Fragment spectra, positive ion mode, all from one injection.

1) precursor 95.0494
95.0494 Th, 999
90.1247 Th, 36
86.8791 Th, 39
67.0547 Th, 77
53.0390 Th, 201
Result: The ion is C6H7O+. Retention time: 567 s. Collision energy 30.
Chance of each structure for C6H6O [M+H]+: 2-ethynylbut-3-enal, C#CC(C=C)C=O 14%; hexa-3,4,5-trien-2-one, C=C=C=CC(C)=O 3%; none of these 83%
Peak formulas, by exact mass: m/z 95.0494 C6H7O+ (precursor); m/z 67.0547 C5H7+ loss of CO; m/z 53.0390 C4H5+ loss of C2H2O

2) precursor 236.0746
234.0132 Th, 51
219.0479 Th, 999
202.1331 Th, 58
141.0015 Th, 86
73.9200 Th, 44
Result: The ion is C12H14NO2S+. Retention time: 567 s. Collision energy 30.
Peak formulas, by exact mass: m/z 219.0479 C12H11O2S+ loss of NH3; m/z 141.0015 C6H5O2S+ loss of C6H9N

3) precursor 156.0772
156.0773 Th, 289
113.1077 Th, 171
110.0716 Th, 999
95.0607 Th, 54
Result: histidine, NC(Cc1c[nH]cn1)C(=O)O; C6H9N3O2, [M+H]+. No standard was run. Likely class: Carboxylic acids and derivatives. Retention time: 568 s. Collision energy 30.
Chance of each structure for C6H9N3O2 [M+H]+: histidine, NC(Cc1c[nH]cn1)C(=O)O 92%; none of these 8%
Peak formulas, by exact mass: m/z 156.0773 C6H10N3O2+ (precursor); m/z 110.0716 C5H8N3+ histidine immonium; m/z 95.0607 C5H7N2+ loss of CH3NO2

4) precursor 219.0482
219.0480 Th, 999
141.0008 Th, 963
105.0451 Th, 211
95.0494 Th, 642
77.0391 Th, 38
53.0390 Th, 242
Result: Likely formula C12H10O2S ([M+H]+, ion C12H11O2S+). Likely class: Benzene and substituted derivatives. Retention time: 568 s. Collision energy 30.
Chance of each structure for C12H10O2S [M+H]+: Diphenylsulfone, O=S(=O)(c1ccccc1)c1ccccc1 47%; none of these 53%
Peak formulas, by exact mass: m/z 219.0480 C12H11O2S+ (precursor); m/z 141.0008 C6H5O2S+ loss of C6H6; m/z 95.0494 C6H7O+ loss of C6H4OS; m/z 53.0390 C4H5+ loss of C8H6O2S

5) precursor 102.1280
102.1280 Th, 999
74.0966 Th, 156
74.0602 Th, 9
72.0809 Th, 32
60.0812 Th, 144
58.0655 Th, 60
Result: The ion is C6H16N+. Likely class: Organonitrogen compounds. Retention time: 568 s. Collision energy 30.
Peak formulas, by exact mass: m/z 102.1280 C6H16N+ (precursor); m/z 74.0966 C4H12N+ loss of C2H4; m/z 72.0809 C4H10N+ loss of C2H6; m/z 60.0812 C3H10N+ loss of C3H6; m/z 58.0655 C3H8N+ loss of C3H8

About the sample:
Sample origin: Homo sapiens
MS platform: Thermo Q Exactive Plus Orbitrap
Time: time point 1
Material: jejunum lumen supernatant
Method: HILIC, positive mode
Run details: factor: Time point 1
Title: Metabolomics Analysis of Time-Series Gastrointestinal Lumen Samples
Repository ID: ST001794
